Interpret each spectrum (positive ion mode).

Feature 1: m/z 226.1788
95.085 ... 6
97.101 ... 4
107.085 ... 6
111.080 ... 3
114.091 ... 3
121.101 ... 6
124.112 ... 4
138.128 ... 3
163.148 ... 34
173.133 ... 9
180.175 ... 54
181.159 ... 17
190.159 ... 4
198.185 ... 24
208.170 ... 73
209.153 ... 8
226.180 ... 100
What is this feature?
Assigned ions: 208.170 C13H22NO+, 198.185 C12H24NO+, 181.159 C12H21O+, 180.175 C12H22N+, 173.133 C13H17+, 163.148 C12H19+. The ion is C13H24NO2+. (p = 0.99). It comes off at 3.2 min.

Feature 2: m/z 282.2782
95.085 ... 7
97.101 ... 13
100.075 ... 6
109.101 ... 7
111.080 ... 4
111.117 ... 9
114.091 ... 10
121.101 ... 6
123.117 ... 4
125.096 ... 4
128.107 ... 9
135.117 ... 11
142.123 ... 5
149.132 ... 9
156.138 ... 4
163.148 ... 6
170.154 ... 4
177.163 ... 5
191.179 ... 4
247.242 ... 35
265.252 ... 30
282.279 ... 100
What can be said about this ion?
Assigned ions: 265.252 C18H33O+, 247.242 C18H31+, 149.132 C11H17+, 135.117 C10H15+, 114.091 C6H12NO+, 97.101 C7H13+. C18H35NO, seen as [M+H]+: FA 18:1 amide. It comes off at 1.0 min.

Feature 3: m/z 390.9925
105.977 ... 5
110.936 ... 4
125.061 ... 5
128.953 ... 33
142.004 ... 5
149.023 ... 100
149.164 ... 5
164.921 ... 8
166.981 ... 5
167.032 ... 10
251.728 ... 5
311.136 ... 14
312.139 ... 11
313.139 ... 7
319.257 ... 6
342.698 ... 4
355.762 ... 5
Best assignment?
No confident match or formula. It comes off at 3.4 min.

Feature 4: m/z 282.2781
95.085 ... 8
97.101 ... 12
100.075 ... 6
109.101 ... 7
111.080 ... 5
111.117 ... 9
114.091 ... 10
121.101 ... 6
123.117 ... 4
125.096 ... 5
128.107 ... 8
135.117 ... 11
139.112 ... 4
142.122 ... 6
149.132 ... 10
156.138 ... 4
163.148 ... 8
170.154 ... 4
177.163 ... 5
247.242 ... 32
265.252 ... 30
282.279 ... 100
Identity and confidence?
Fragments: 265.252 C18H33O+, 247.242 C18H31+, 149.132 C11H17+, 135.117 C10H15+, 114.091 C6H12NO+, 97.101 C7H13+. FA 18:1 amide, C18H35NO, [M+H]+ (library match). Double-bond position and branching are not determined. It comes off at 2.0 min.

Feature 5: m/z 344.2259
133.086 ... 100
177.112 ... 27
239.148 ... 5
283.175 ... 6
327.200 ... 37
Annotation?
Fragment formulas: 327.200 C14H31O8+, 177.112 C8H17O4+, 133.086 C6H13O3+. Best structure, with high confidence: heptaethylene glycol, OCCOCCOCCOCCOCCOCCOCCO (C14H30O8, [M+NH4]+). Class: Organooxygen compounds. (p = 0.99). It comes off at 3.0 min.
Structure candidates for C14H30O8 [M+NH4]+, most likely first: heptaethylene glycol, OCCOCCOCCOCCOCCOCCOCCO: 99%; something else: 1%

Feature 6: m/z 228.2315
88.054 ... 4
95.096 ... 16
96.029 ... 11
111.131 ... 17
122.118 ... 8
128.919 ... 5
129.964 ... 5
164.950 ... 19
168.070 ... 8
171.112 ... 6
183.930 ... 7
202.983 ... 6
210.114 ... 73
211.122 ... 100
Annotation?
No annotation. It comes off at 2.1 min.

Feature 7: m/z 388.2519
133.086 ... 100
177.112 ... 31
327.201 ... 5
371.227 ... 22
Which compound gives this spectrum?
Best structure, with high confidence: Octaethylene glycol, OCCOCCOCCOCCOCCOCCOCCOCCO (C16H34O9, [M+NH4]+). (p = 0.92). It comes off at 3.1 min.
Structure candidates for C16H34O9 [M+NH4]+, most likely first: Octaethylene glycol, OCCOCCOCCOCCOCCOCCOCCOCCO: 92%; something else: 8%

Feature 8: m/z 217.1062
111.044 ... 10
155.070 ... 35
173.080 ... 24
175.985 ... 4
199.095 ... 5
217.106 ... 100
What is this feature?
Fragments: 173.080 C8H13O4+, 155.070 C8H11O3+, 111.044 C6H7O2+. Best formula C10H16O5 as [M+H]+; not identified further. It comes off at 2.4 min.

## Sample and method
Organism: Homo sapiens
Mass spectrometer: LTQ Orbitrap Velos
Study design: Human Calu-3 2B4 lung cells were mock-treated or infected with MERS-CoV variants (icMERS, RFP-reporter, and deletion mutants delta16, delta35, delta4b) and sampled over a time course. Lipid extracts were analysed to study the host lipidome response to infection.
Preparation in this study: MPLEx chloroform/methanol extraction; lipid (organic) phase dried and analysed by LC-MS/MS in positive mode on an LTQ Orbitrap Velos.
Method: lipidomics, positive mode
Time: 3 hours
Material: Calu-3 2B4 cells
Treatment: MERS-CoV delta35 mutant infection
Study: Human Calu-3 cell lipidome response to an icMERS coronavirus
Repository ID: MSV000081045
